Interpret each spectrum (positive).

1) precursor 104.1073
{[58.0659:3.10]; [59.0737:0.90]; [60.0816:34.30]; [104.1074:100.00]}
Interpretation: Assigned ions: 60.0816 C3H10N+, 58.0659 C3H8N+. C5H14NO, seen as [M]+; assigned to Choline, C[N+](C)(C)CCO. (p = 0.93). Energy setting: 27.5.
Possible structures for C5H14NO [M]+ (probability): 0.93 Choline, C[N+](C)(C)CCO | 0.07 none of these

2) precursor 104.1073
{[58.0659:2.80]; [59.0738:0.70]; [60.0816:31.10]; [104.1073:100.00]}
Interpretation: C5H14NO, seen as [M]+; assigned to Choline, C[N+](C)(C)CCO. (p = 0.93). Energy setting: 27.5.
Possible structures for C5H14NO [M]+ (probability): 0.93 Choline, C[N+](C)(C)CCO | 0.07 none of these

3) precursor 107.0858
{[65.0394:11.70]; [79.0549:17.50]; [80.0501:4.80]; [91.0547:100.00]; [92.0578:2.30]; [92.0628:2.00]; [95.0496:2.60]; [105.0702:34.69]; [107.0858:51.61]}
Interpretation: Composition C8H11+; not identified further. (p = 1.00). Energy setting: 27.5.
Possible structures for C8H12O [M+H-H2O]+ (probability): 0.07 2,5-dimethylcyclohexa-2,4-dien-1-ol, CC1=CC=C(C)C(O)C1 | 0.06 1,5-dimethylcyclohexa-2,4-dien-1-ol, CC1=CC=CC(C)(O)C1 | 0.05 1,4-dimethylcyclohexa-2,4-dien-1-ol, CC1=CCC(C)(O)C=C1 | 0.82 none of these

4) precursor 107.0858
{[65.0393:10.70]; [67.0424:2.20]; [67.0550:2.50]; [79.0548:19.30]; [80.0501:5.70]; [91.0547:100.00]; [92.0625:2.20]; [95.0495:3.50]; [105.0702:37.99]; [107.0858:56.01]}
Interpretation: Composition C8H11+; not identified further. (p = 1.00). Energy setting: 27.5.
Possible structures for C8H12O [M+H-H2O]+ (probability): 0.07 2,5-dimethylcyclohexa-2,4-dien-1-ol, CC1=CC=C(C)C(O)C1 | 0.06 1,5-dimethylcyclohexa-2,4-dien-1-ol, CC1=CC=CC(C)(O)C1 | 0.05 1,4-dimethylcyclohexa-2,4-dien-1-ol, CC1=CCC(C)(O)C=C1 | 0.82 none of these

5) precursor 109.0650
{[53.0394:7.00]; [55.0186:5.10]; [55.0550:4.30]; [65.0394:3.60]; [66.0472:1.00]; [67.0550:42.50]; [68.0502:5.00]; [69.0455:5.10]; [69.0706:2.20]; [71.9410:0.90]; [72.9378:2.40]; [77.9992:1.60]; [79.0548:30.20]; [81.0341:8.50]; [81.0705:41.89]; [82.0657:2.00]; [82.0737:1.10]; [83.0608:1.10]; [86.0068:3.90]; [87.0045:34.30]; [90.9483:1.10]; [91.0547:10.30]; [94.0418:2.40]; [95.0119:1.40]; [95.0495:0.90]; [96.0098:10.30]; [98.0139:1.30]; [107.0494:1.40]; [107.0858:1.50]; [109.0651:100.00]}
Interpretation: Composition C7H9O+; not identified further. (p = 1.00). Energy setting: 27.5.
Possible structures for C7H8O [M+H]+ (probability): 0.07 Benzyl alcohol, OCc1ccccc1 | 0.04 2-propenylfuran, CC=Cc1ccco1 | 0.89 none of these

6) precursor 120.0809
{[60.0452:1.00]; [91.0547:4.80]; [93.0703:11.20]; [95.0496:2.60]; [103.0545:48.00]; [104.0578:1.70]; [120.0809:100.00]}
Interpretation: Composition C8H10N+; not identified further. (p = 1.00). Energy setting: 27.5.

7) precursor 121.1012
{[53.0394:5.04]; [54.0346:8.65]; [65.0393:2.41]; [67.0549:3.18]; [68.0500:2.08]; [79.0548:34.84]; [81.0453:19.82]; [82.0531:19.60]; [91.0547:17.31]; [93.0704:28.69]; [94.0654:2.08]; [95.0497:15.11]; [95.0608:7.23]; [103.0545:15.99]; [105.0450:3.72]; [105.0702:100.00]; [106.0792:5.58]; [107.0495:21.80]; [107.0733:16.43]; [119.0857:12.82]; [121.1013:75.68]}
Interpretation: Peaks explained: 105.0702 C8H9+, 93.0704 C7H9+, 91.0547 C7H7+, 79.0548 C6H7+. Composition C9H13+; not identified further. (p = 1.00). Energy setting: 27.5.

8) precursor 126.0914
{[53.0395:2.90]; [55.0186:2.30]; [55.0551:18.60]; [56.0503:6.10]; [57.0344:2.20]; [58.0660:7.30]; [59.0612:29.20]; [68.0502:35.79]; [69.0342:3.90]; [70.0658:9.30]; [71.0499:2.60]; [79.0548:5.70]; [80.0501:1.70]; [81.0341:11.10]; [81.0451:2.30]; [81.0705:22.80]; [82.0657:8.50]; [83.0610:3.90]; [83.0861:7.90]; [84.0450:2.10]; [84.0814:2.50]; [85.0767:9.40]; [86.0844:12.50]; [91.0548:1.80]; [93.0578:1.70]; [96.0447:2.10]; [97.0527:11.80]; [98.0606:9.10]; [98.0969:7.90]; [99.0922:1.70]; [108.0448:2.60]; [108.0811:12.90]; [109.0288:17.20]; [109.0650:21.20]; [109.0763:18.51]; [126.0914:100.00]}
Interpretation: Peaks explained: 109.0650 C7H9O+, 81.0705 C6H9+, 68.0502 C4H6N+. Likely formula C7H11NO ([M+H]+, ion C7H12NO+). (p = 0.92). Energy setting: 27.5.

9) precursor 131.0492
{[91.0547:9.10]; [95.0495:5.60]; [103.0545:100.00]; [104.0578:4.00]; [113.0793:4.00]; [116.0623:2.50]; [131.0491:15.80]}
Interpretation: Composition C9H7O+; not identified further. (p = 1.00). Energy setting: 27.5.
Possible structures for C9H8O2 [M+H-H2O]+ (probability): 0.30 Cinnamic acid, O=C(O)C=Cc1ccccc1 | 0.70 none of these

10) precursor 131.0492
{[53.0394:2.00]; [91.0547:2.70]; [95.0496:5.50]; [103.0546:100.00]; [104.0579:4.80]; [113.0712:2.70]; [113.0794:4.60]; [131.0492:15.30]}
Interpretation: Composition C9H7O+; not identified further. (p = 1.00). Energy setting: 27.5.
Possible structures for C9H8O2 [M+H-H2O]+ (probability): 0.30 Cinnamic acid, O=C(O)C=Cc1ccccc1 | 0.70 none of these

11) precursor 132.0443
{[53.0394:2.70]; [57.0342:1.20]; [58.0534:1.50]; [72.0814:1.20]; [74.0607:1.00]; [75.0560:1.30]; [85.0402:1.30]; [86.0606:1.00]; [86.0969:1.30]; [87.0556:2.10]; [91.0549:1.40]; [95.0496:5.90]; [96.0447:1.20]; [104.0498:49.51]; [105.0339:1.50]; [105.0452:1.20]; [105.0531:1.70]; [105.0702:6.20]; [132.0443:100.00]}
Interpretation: Composition C8H6NO+; not identified further. (p = 1.00). Energy setting: 27.5.

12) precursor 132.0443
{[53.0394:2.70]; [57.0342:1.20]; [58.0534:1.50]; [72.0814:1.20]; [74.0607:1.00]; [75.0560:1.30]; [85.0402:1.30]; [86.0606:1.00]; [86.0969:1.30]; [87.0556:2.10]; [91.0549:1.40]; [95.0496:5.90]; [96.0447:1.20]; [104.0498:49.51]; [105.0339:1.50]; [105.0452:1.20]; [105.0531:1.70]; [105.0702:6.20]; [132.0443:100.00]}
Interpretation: Composition C8H6NO+; not identified further. (p = 1.00). Energy setting: 27.5.

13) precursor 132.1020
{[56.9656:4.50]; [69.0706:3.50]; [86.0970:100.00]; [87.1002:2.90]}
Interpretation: Likely formula C6H13NO2 ([M+H]+, ion C6H14NO2+). Likely class: Carboxylic acids and derivatives. (p = 0.95). Energy setting: 27.5.
Possible structures for C6H13NO2 [M+H]+ (probability): 0.48 Leucine, CC(C)CC(N)C(=O)O | 0.08 Isoleucine, CCC(C)C(N)C(=O)O | 0.03 Norleucine, CCCCC(N)C(=O)O | 0.41 none of these

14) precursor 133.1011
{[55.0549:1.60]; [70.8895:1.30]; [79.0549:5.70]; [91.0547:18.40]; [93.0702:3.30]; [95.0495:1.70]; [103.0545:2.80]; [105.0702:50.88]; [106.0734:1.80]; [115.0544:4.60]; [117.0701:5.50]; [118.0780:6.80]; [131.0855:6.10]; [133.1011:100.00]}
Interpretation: Main product ions: 105.0702 C8H9+, 91.0547 C7H7+, 79.0549 C6H7+. Composition C10H13+; not identified further. (p = 1.00). Energy setting: 27.5.

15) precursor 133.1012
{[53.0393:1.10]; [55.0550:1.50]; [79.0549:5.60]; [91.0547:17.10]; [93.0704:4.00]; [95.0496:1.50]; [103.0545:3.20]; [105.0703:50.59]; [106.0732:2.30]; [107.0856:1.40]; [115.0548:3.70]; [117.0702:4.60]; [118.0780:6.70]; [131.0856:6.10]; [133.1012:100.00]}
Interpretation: Composition C10H13+; not identified further. (p = 1.00). Energy setting: 27.5.

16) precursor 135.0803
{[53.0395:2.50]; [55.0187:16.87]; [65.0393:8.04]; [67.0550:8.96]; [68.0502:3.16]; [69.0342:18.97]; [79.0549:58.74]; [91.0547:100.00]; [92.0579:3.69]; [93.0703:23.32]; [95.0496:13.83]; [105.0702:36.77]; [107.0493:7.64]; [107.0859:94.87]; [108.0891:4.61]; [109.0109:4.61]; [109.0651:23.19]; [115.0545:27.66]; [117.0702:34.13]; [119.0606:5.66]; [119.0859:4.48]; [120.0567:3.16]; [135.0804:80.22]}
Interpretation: Composition C9H11O+; not identified further. (p = 1.00). Energy setting: 27.5.

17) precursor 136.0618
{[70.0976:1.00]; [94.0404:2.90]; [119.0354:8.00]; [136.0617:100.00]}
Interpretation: Composition C5H6N5+; not identified further. (p = 1.00). Energy setting: 27.5.

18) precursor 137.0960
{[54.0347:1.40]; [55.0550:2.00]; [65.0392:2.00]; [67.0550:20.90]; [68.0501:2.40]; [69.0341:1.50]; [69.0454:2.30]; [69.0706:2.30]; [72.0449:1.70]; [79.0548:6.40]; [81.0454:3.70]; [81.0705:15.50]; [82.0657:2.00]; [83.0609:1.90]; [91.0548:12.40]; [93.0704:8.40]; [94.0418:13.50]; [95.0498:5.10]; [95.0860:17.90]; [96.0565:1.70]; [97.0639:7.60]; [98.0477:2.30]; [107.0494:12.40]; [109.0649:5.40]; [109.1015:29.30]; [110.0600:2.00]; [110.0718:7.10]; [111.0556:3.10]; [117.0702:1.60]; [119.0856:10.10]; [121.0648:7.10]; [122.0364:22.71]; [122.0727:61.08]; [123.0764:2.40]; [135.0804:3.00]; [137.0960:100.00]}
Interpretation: Peaks explained: 109.1015 C8H13+, 67.0550 C5H7+. Likely formula C9H12O ([M+H]+, ion C9H13O+). (p = 0.96). Energy setting: 27.5.
Possible structures for C9H12O [M+H]+ (probability): 0.40 Mesitol, Cc1cc(C)c(O)c(C)c1 | 0.20 2,4,4-trimethylcyclohexa-2,5-dien-1-one, CC1=CC(C)(C)C=CC1=O | 0.06 2,3,6-Trimethylphenol, Cc1ccc(C)c(O)c1C | 0.05 3,4,5-trimethylphenol, Cc1cc(O)cc(C)c1C | 0.04 2,3,5-trimethylphenol, Cc1cc(C)c(C)c(O)c1 | 0.25 none of these
